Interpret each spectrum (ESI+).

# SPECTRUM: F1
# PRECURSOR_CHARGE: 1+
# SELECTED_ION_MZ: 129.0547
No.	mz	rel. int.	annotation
1	111.0441	12	C6H7O2+ (H2O lost)
2	101.0597	37	C5H9O2+ (CO lost)
3	83.0492	42	C5H7O+ (CH2O2 lost)
4	59.0495	21	C3H7O+ (C3H2O2 lost)
5	56.0580	5
6	55.0547	100	C4H7+ (C2H2O3 lost)
Call: Ion formula C6H9O3+; adduct and structure open. Class: Lactones. Possibly formed in the source. RT 54 s.

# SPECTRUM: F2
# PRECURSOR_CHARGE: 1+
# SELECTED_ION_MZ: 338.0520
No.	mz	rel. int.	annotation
1	259.0793	19	C8H15N6S2+ from *N=C(N)CCSCc1csc(N=C(N)N)n1
2	190.0309	4
3	189.0265	100	C5H9N4S2+ from *SCc1csc(N=C(N)N)n1
4	155.0386	16	C5H7N4S+ from *Cc1csc(N=C(N)N)n1
5	71.0606	25	C3H7N2+
Call: Best structure, with high confidence: famotidine, NC(N)=Nc1nc(CSCCC(N)=NS(N)(=O)=O)cs1 (C8H15N7O2S3, [M+H]+). Class: Azoles. RT 43 s.
Possible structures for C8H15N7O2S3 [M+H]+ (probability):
  0.95 famotidine, NC(N)=Nc1nc(CSCCC(N)=NS(N)(=O)=O)cs1
  0.05 none of these

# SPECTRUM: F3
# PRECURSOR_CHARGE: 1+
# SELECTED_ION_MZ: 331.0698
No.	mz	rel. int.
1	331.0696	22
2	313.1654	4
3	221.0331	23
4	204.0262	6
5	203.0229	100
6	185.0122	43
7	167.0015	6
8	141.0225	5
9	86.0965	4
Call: Not annotated. RT 55 s.

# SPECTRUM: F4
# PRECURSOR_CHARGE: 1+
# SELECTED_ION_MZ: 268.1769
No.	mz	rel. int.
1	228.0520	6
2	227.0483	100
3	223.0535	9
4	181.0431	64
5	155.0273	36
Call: Unassigned. RT 32 s.

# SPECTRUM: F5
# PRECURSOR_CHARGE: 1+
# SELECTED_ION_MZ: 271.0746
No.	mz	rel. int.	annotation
1	271.0744	8	C11H15N2O4S+ (precursor)
2	254.0478	5	C11H12NO4S+ (NH3 lost)
3	225.0690	5	C10H13N2O2S+ (CH2O2 lost)
4	208.0427	36	C10H10NO2S+ (CH5NO2 lost)
5	183.0307	6
6	182.0270	67	C8H8NO2S+ (C3H7NO2 lost)
7	166.0321	9	C8H8NOS+ (C3H7NO3 lost)
8	141.0200	7
9	140.0166	100	C6H6NOS+ (C5H9NO3 lost)
Call: Ion formula C11H15N2O4S+; adduct and structure open. Class: Carboxylic acids and derivatives. RT 43 s.

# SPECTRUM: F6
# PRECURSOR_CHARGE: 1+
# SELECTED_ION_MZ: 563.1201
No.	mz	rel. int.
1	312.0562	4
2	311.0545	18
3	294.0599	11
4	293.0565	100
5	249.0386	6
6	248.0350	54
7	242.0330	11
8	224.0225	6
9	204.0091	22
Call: Not annotated. RT 33 s.

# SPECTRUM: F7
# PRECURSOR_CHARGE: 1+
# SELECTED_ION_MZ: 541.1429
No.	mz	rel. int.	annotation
1	272.0781	10
2	271.0746	81
3	254.0480	17	C11H12NO4S+
4	225.0691	15
5	209.0463	5
6	208.0428	48	C10H10NO2S+
7	183.0310	7
8	182.0271	100	C8H8NO2S+
9	166.0322	5	C8H8NOS+
10	141.0202	4
11	140.0167	71	C6H6NOS+
Call: Ion formula C22H29N4O8S2+; adduct and structure open. RT 33 s.

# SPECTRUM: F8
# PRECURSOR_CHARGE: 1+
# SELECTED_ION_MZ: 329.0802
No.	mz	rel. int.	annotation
1	200.0379	6	C8H10NO3S+ (C5H7NO3 lost)
2	182.0272	38	C8H8NO2S+ (C5H9NO4 lost)
3	141.0203	7
4	140.0167	100	C6H6NOS+ (C7H11NO5 lost)
5	130.0501	22	C5H8NO3+ (C8H9NO3S lost)
6	116.0707	5	C5H10NO2+
7	88.0393	18	C3H6NO2+
8	84.0445	7	C4H6NO+
Call: Ion C13H17N2O6S+, likely [M+H]+ of C13H16N2O6S; structure open. Class: Carboxylic acids and derivatives. RT 48 s.
Possible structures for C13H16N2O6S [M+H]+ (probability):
  0.14 CC(=O)Nc1ccc(O)c(S(=O)CC(NC(C)=O)C(=O)O)c1 (in silico)
  0.86 none of these

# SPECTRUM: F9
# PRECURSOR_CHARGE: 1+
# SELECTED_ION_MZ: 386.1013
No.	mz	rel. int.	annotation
1	386.1005	29	C15H20N3O7S+ (precursor)
2	340.0960	14	C14H18N3O5S+ (CH2O2 lost)
3	272.0785	12
4	271.0745	100	C11H15N2O4S+ (C4H5NO3 lost)
5	225.0694	15	C10H13N2O2S+ (C5H7NO5 lost)
6	224.1034	17	C10H14N3O3+ (C5H6O4S lost)
7	215.1391	68
8	208.0428	82	C10H10NO2S+ (C5H10N2O5 lost)
9	187.1083	10	C8H15N2O3+ (C7H5NO4S lost)
10	182.0271	85	C8H8NO2S+
11	166.0321	26	C8H8NOS+
12	140.0166	41	C6H6NOS+
13	70.0654	94	C4H8N+
14	70.0290	22	C3H4NO+
Call: Tentative composition C15H20N3O7S+. Class: Carboxylic acids and derivatives. RT 44 s.
Possible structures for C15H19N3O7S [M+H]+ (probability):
  0.11 CC(=O)Nc1ccc(O)c(SCC(N)C(=O)NC(CC(=O)O)C(=O)O)c1 (in silico)
  0.89 none of these

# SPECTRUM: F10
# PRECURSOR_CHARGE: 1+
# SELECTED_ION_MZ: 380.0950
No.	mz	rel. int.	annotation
1	380.0948	17	C15H19NNaO9+ (precursor)
2	297.1443	9
3	205.0667	10
4	204.0632	100	C9H11NNaO3+ (C6H8O6 lost)
5	85.0284	6	C4H5O2+
Call: Ion C15H19NNaO9+, likely [M+Na]+ of C15H19NO9; structure open. RT 39 s.

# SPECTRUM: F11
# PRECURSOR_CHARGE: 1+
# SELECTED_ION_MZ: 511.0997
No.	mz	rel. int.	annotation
1	336.0704	17
2	335.0670	100	C13H16N2NaO5S+ (C6H8O6 lost)
3	293.0563	8
4	248.0344	11
5	206.0249	15	C8H9NNaO2S+
6	204.0090	12
7	152.0319	11	C5H7NNaO3+
8	91.8909	7
9	70.0654	6	C4H8N+
Call: Ion C19H24N2NaO11S+, likely [M+Na]+ of C19H24N2O11S; structure open. This ion alone may not settle the call. RT 49 s.

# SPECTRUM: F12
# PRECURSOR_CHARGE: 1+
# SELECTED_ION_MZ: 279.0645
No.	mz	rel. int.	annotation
1	263.0412	6
2	262.0378	50	C9H12NO6S+ (NH3 lost)
3	183.0847	8
4	182.0814	100	C9H12NO3+ (H3NO3S lost)
5	141.0911	6	C8H13O2+ (CH2N2O4S lost)
6	140.0708	6	C7H10NO2+ (C2H5NO4S lost)
7	108.0444	29	C6H6NO+ (C3H9NO5S lost)
Call: Ion C9H15N2O6S+, likely [M+NH4]+ of C9H11NO6S; structure open. Class: Organic sulfuric acids and derivatives. RT 51 s.
Possible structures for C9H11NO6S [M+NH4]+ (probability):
  0.21 (4-acetamido-2-methoxyphenyl) hydrogen sulfate, COc1cc(NC(C)=O)ccc1OS(=O)(=O)O
  0.09 COc1ccc(NC(C)=O)cc1OS(=O)(=O)O (in silico)
  0.04 2-methoxyacetaminophen sulfate, COc1cc(OS(=O)(=O)O)ccc1NC(C)=O
  0.66 none of these

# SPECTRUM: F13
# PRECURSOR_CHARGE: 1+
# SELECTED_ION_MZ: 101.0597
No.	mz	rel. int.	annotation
1	101.0597	34	C5H9O2+ (precursor)
2	83.0492	12	C5H7O+ (H2O lost)
3	79.0180	5
4	60.0448	7
5	59.0495	26	C3H7O+ (C2H2O lost)
6	56.9652	11
7	56.0580	5
8	56.0499	12
9	55.0547	100	C4H7+ (CH2O2 lost)
Call: Ion formula C5H9O2+; adduct and structure open. Possibly formed in the source. RT 56 s.

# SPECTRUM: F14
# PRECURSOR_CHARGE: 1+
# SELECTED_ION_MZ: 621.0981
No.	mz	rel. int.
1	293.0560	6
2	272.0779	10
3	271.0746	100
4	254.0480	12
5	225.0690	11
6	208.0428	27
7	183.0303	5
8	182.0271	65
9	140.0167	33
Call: Not annotated. RT 41 s.

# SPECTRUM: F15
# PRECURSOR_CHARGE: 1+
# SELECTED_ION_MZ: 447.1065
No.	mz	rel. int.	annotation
1	272.0780	7
2	271.0745	58	C11H15N2O4S+ (C6H8O6 lost)
3	254.0480	15	C11H12NO4S+ (C6H11NO6 lost)
4	225.0691	15	C10H13N2O2S+
5	209.0463	6
6	208.0428	52	C10H10NO2S+
7	183.0308	8
8	182.0271	100	C8H8NO2S+
9	166.0322	7	C8H8NOS+
10	141.0199	4
11	140.0167	70	C6H6NOS+
12	85.0284	6	C4H5O2+
Call: Ion C17H23N2O10S+, likely [M+H]+ of C17H22N2O10S; structure open. Class: Carboxylic acids and derivatives. RT 23 s.
Possible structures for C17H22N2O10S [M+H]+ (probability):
  0.09 CC(=O)Nc1ccc(OC2OC(C(=O)O)C(O)C(O)C2O)c(SCC(N)C(=O)O)c1 (in silico)
  0.03 CC(=O)Nc1ccc(O)c(SCC(N)C(=O)OC2OC(C(=O)O)C(O)C(O)C2O)c1 (in silico)
  0.88 none of these

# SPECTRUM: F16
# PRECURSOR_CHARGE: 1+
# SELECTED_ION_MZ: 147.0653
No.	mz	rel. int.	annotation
1	147.0652	4	C6H11O4+ (precursor)
2	130.0500	6
3	129.0547	19	C6H9O3+ (H2O lost)
4	111.0441	48	C6H7O2+ (2 H2O lost)
5	102.0630	6
6	102.0549	4
7	101.0597	100	C5H9O2+ (CH2O2 lost)
8	84.0444	15
9	83.0492	22	C5H7O+ (CH2O2 + H2O lost)
10	59.0495	5	C3H7O+ (C3H4O3 lost)
11	55.0547	32	C4H7+ (C2H4O4 lost)
Call: C6H10O4, seen as [M+H]+. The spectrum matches adipic acid, O=C(O)CCCCC(=O)O (MSI level 2). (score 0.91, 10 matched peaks). RT 54 s.

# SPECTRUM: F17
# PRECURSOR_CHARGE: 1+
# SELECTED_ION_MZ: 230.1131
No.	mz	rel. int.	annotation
1	230.1133	100	C9H16N3O4+ (precursor)
2	194.0816	5
3	184.1084	11	C8H14N3O2+ (CH2O2 lost)
4	159.0764	8	C6H11N2O3+ (C3H5NO lost)
5	142.0864	6	C7H12NO2+ (C2H4N2O2 lost)
6	132.0657	6	C5H10NO3+ (C4H6N2O lost)
7	116.0707	8	C5H10NO2+ (C4H6N2O2 lost)
8	115.0868	7	C5H11N2O+ (C4H5NO3 lost)
9	100.0757	15	C5H10NO+ (C4H6N2O3 lost)
10	98.0601	7	C5H8NO+ (C4H8N2O3 lost)
11	86.0965	15	C5H12N+ (C4H4N2O4 lost)
12	86.0601	8	C4H8NO+ (C5H8N2O3 lost)
13	72.0810	7	C4H10N+ (C5H6N2O4 lost)
14	70.0654	39	C4H8N+ (C5H8N2O4 lost)
Call: Ion C9H16N3O4+, likely [M+H]+ of C9H15N3O4; structure open. RT 24 s.

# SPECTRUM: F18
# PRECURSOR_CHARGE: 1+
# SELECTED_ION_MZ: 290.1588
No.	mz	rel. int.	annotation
1	290.1597	91	C13H24NO6+ (precursor)
2	267.0825	15
3	231.0862	15	C10H15O6+ (C3H9N lost)
4	213.0759	20	C10H13O5+ (C3H11NO lost)
5	173.1286	51
6	160.0968	24	C7H14NO3+ (C6H10O3 lost)
7	132.1020	18	C6H14NO2+ (C7H10O4 lost)
8	129.0547	22	C6H9O3+ (C7H15NO3 lost)
9	111.0441	46	C6H7O2+ (C7H17NO4 lost)
10	101.0597	15	C5H9O2+ (C8H15NO4 lost)
11	100.0757	100	C5H10NO+ (C8H14O5 lost)
12	86.0965	39	C5H12N+
13	85.0285	78	C4H5O2+
14	60.0811	19	C3H10N+
Call: [M+H]+ of CAR 6:1;O2, C13H23NO6 (rule-based lipid annotation). RT 36 s.

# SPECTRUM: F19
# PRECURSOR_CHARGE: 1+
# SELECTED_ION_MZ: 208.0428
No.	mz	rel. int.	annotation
1	208.0428	72	C10H10NO2S+ (precursor)
2	192.0657	9
3	174.0551	5	C10H8NO2+ (H2S lost)
4	167.0358	8
5	167.0162	9	C8H7O2S+ (C2H3N lost)
6	166.0863	6
7	166.0322	100	C8H8NOS+ (C2H2O lost)
8	149.0057	9	C8H5OS+ (C2H5NO lost)
9	146.0602	12	C9H8NO+ (CH2OS lost)
10	136.0759	5	C8H10NO+ (C2OS lost)
11	132.0684	6
12	129.0184	5
13	120.0809	23	C8H10N+ (C2O2S lost)
14	94.0651	14	C6H8N+ (C4H2O2S lost)
Call: Tentative composition C10H10NO2S+. RT 33 s.

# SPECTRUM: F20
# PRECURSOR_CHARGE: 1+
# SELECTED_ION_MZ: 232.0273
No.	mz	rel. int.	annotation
1	232.0272	11	C8H10NO5S+ (precursor)
2	153.0739	9
3	152.0706	100	C8H10NO2+ (SO3 lost)
4	110.0601	18	C6H8NO+ (C2H2O4S lost)
5	85.0284	11	C4H5O2+ (C4H5NO3S lost)
6	74.0602	5
Call: Ion formula C8H10NO5S+; adduct and structure open. Class: Organic sulfuric acids and derivatives. RT 40 s.

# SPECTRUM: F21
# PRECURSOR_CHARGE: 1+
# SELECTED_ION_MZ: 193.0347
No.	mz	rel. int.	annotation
1	157.0132	31	C6H5O5+ (2 H2O lost)
2	147.0291	5	C5H7O5+ (CH2O2 lost)
3	146.0272	6
4	139.0028	46
5	130.0218	6
6	129.0184	100	C5H5O4+ (CH2O2 + H2O lost)
7	125.0712	5
8	115.0028	4	C4H3O4+ (C2H6O3 lost)
9	111.0078	13	C5H3O3+ (CH6O4 lost)
10	86.0965	10
11	68.9974	9	C3HO2+ (C3H8O5 lost)
Call: Neutral formula C6H8O7 ([M+H]+); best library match Citric acid, SMILES O=C(O)CC(O)(CC(=O)O)C(=O)O. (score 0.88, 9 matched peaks). RT 21 s.

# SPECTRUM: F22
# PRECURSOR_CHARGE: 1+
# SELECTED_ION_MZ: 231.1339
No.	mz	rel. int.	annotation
1	214.1269	4
2	213.1234	34	C10H17N2O3+ (H2O lost)
3	187.1442	7	C9H19N2O2+ (CO2 lost)
4	171.1128	14	C8H15N2O2+ (C2H4O2 lost)
5	154.0863	8	C8H12NO2+ (C2H7NO2 lost)
6	132.1021	9	C6H14NO2+ (C4H5NO2 lost)
7	131.1180	5	C6H15N2O+ (C4H4O3 lost)
8	115.0947	7
9	114.0914	100	C6H12NO+ (C4H7NO3 lost)
10	86.0964	6	C5H12N+ (C5H7NO4 lost)
11	85.0284	5	C4H5O2+ (C6H14N2O2 lost)
12	74.0602	23	C3H8NO+ (C7H11NO3 lost)
13	72.0810	7	C4H10N+ (C6H9NO4 lost)
14	72.0446	4	C3H6NO+ (C7H13NO3 lost)
Call: Ion C10H19N2O4+, likely [M+H]+ of C10H18N2O4; structure open. RT 34 s.
Possible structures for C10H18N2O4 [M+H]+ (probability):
  0.20 CC(=O)NCCCCNC(=O)CCC(=O)O (in silico)
  0.80 none of these

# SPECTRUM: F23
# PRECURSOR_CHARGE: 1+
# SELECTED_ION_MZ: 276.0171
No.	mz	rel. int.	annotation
1	259.0100	11
2	258.0066	100	C9H8NO6S+ (H2O lost)
3	212.0013	8	C8H6NO4S+ (CH2O2 + H2O lost)
4	196.0348	6
5	196.0066	11	C8H6NO3S+ (CH4O4 lost)
Call: Ion C9H10NO7S+, likely [M+H]+ of C9H9NO7S; structure open. RT 38 s.

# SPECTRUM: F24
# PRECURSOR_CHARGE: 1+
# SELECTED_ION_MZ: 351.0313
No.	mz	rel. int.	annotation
1	272.0779	5
2	271.0744	42	C11H15N2O4S+ (SO3 lost)
3	254.0479	13	C11H12NO4S+ (H3NO3S lost)
4	225.0690	14	C10H13N2O2S+ (CH2O5S lost)
5	209.0464	5
6	208.0427	48	C10H10NO2S+ (CH5NO5S lost)
7	183.0308	9
8	182.0270	100	C8H8NO2S+ (C3H7NO5S lost)
9	166.0321	8	C8H8NOS+ (C3H7NO6S lost)
10	141.0200	6
11	140.0166	100	C6H6NOS+
Call: Ion C11H15N2O7S2+, likely [M+H]+ of C11H14N2O7S2; structure open. Class: Carboxylic acids and derivatives. RT 40 s.
Possible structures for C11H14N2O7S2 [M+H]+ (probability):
  0.20 CC(=O)Nc1ccc(OS(=O)(=O)O)c(SCC(N)C(=O)O)c1 (in silico)
  0.80 none of these

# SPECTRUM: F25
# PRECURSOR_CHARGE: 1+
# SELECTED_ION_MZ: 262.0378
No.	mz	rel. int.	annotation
1	262.0379	11	C9H12NO6S+ (precursor)
2	183.0848	9
3	182.0814	100	C9H12NO3+ (SO3 lost)
4	167.0577	5
5	150.0550	4	C8H8NO2+ (CH4O4S lost)
6	140.0708	12	C7H10NO2+ (C2H2O4S lost)
7	109.0478	4
8	108.0444	66	C6H6NO+ (C3H6O5S lost)
Call: Ion formula C9H12NO6S+; adduct and structure open. RT 50 s.

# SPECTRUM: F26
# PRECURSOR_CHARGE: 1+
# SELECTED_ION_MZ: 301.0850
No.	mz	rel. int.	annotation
1	301.0850	6	C12H17N2O5S+ (precursor)
2	284.0584	9	C12H14NO5S+ (NH3 lost)
3	238.0530	18	C11H12NO3S+ (CH5NO2 lost)
4	213.0411	8
5	212.0376	79	C9H10NO3S+ (C3H7NO2 lost)
6	171.0306	7
7	170.0270	100	C7H8NO2S+ (C5H9NO3 lost)
8	164.0164	19	C8H6NOS+ (C4H11NO4 lost)
9	85.0284	5	C4H5O2+
Call: Ion C12H17N2O5S+, likely [M+H]+ of C12H16N2O5S; structure open. RT 55 s.

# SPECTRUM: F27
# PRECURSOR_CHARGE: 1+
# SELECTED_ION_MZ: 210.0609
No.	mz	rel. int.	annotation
1	175.0239	19	C6H7O6+ (H2O + NH3 lost)
2	157.0132	39	C6H5O5+ (2 H2O + NH3 lost)
3	147.0290	34	C5H7O5+ (CH5NO2 lost)
4	139.0029	32
5	130.0218	6
6	129.0184	100	C5H5O4+ (CH7NO3 lost)
7	111.0077	7	C5H3O3+ (CH9NO4 lost)
Call: Level 2: Citric acid | C6H8O7 | [M+NH4]+ | O=C(O)CC(O)(CC(=O)O)C(=O)O. Compound class: Carboxylic acids and derivatives. RT 21 s.

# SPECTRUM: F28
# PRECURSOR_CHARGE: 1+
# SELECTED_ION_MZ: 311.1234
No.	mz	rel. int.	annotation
1	311.1225	15	C14H19N2O6+ (precursor)
2	294.0968	10	C14H16NO6+ (NH3 lost)
3	248.0916	9	C13H14NO4+ (CH5NO2 lost)
4	202.0866	11	C12H12NO2+ (C2H7NO4 lost)
5	183.0846	8
6	182.0813	85	C9H12NO3+ (C5H7NO3 lost)
7	166.0579	10
8	165.0546	100	C9H9O3+ from *C(Cc1ccc(O)cc1)C(=O)O
9	147.0441	14	C9H7O2+ (C5H12N2O4 lost)
10	136.0759	88	C8H10NO+ tyrosine immonium
11	130.0500	16	C5H8NO3+ (C9H11NO3 lost)
12	123.0441	18	C7H7O2+ (C7H12N2O4 lost)
13	119.0492	11	C8H7O+ (C6H12N2O5 lost)
14	84.0444	31	C4H6NO+
Call: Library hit: Glutamyltyrosine; C14H18N2O6; [M+H]+; NC(CCC(O)=NC(Cc1ccc(O)cc1)C(=O)O)C(=O)O. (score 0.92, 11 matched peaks). RT 37 s.

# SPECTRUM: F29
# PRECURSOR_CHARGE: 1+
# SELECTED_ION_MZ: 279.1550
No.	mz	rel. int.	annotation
1	279.1549	34	C11H23N2O6+ (precursor)
2	262.1283	14	C11H20NO6+ (NH3 lost)
3	261.1444	14	C11H21N2O5+ (H2O lost)
4	244.1179	11	C11H18NO5+ (H2O + NH3 lost)
5	226.1072	28	C11H16NO4+ (2 H2O + NH3 lost)
6	223.0661	21
7	213.0446	11
8	206.0546	18
9	205.0558	61
10	162.1124	29	C7H16NO3+ (C4H7NO3 lost)
11	157.0345	13
12	103.1230	33	C5H15N2+ (C6H8O6 lost)
13	86.0964	100	C5H12N+ (C6H11NO6 lost)
14	84.0808	49	C5H10N+ (C6H13NO6 lost)
Call: Ion formula C11H23N2O6+; adduct and structure open. RT 14 s.

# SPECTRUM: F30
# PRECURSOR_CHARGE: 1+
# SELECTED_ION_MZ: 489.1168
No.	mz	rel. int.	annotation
1	314.0884	5
2	313.0850	32	C13H17N2O5S+ (C6H8O6 lost)
3	295.0745	12	C13H15N2O4S+ (C6H10O7 lost)
4	271.0745	20	C11H15N2O4S+
5	253.0639	6	C11H13N2O3S+
6	225.0691	14
7	209.0464	9
8	208.0428	100	C10H10NO2S+
9	194.0273	5	C9H8NO2S+
10	184.0429	6	C8H10NO2S+
11	182.0271	15	C8H8NO2S+
12	166.0322	21	C8H8NOS+
13	140.0166	11	C6H6NOS+
14	130.0501	5	C5H8NO3+
Call: Ion C19H25N2O11S+, likely [M+H]+ of C19H24N2O11S; structure open. Class: Carboxylic acids and derivatives. RT 49 s.
Possible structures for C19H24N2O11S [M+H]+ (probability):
  0.14 CC(=O)Nc1ccc(O)c(SCC(NC(C)=O)C(=O)OC2OC(C(=O)O)C(O)C(O)C2O)c1 (in silico)
  0.09 CC(=O)Nc1ccc(OC2OC(C(=O)O)C(O)C(O)C2O)c(SCC(NC(C)=O)C(=O)O)c1 (in silico)
  0.77 none of these

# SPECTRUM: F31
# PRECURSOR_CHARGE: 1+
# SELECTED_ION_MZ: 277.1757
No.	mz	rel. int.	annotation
1	260.0222	20
2	201.0331	8
3	196.0608	6
4	148.0606	5	C5H10NO4+ (C7H15NO lost)
5	146.0813	35	C6H12NO3+ (C6H13NO2 lost)
6	143.1181	7	C7H15N2O+ (C5H10O4 lost)
7	132.1021	34	C6H14NO2+ (C6H11NO3 lost)
8	132.0657	5	C5H10NO3+ (C7H15NO2 lost)
9	130.0501	7	C5H8NO3+ (C7H17NO2 lost)
10	128.0708	12	C6H10NO2+ (C6H15NO3 lost)
11	86.0965	43	C5H12N+ (C7H13NO5 lost)
12	86.0601	100	C4H8NO+ (C8H17NO4 lost)
13	84.0809	6	C5H10N+ (C7H15NO5 lost)
14	84.0445	6	C4H6NO+ (C8H19NO4 lost)
Call: Ion formula C12H25N2O5+; adduct and structure open. Class: Carboxylic acids and derivatives. RT 25 s.

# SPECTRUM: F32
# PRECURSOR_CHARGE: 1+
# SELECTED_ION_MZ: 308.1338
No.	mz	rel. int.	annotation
1	308.1341	37	C12H22NO8+ (precursor)
2	291.1266	13
3	290.1233	82	C12H20NO7+ (H2O lost)
4	273.1164	12
5	272.1127	92	C12H18NO6+ (2 H2O lost)
6	262.1284	56	C11H20NO6+ (CH2O2 lost)
7	245.1211	11
8	244.1178	100	C11H18NO5+ (CH2O2 + H2O lost)
9	226.1072	33	C11H16NO4+ (CH6O4 lost)
10	210.1125	11	C11H16NO3+ (CH6O5 lost)
11	164.1071	11	C10H14NO+ (C2H8O7 lost)
12	128.1071	15	C7H14NO+ (C5H8O7 lost)
13	97.0284	13	C5H5O2+
14	86.0965	49	C5H12N+
Call: Ion C12H22NO8+, likely [M+H]+ of C12H21NO8; structure open. RT 25 s.
Possible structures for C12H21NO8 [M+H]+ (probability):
  0.14 CC(C)CC(NC(=O)C1OC(O)C(O)C(O)C1O)C(=O)O (in silico)
  0.03 CCC(C)C(NC(=O)C1OC(O)C(O)C(O)C1O)C(=O)O (in silico)
  0.83 none of these

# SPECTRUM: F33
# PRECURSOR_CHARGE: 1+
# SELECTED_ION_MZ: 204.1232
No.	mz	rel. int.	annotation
1	204.1233	38	C9H18NO4+ (precursor)
2	145.0497	14	C6H9O4+ from *CC(CC(=O)O)OC(C)=O
3	85.0285	100	C4H5O2+ acylcarnitine marker
4	60.0812	17	C3H10N+ protonated trimethylamine
Call: [M]+, C9H18NO4, CC(=O)OC(CC(=O)O)C[N+](C)(C)C, Acetylcarnitine [level 2]. RT 17 s.

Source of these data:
Organism: Homo sapiens
Mass spectrometer: Q Exactive
Preparation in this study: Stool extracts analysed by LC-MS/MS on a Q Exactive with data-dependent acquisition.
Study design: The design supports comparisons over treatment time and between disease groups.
Run details: clinical group: Crohn's disease; material: feces; time: week 0
Study: Untargeted Metabolomics Samples UCSD
Tags: untargeted metabolomics, LCMS
Accession: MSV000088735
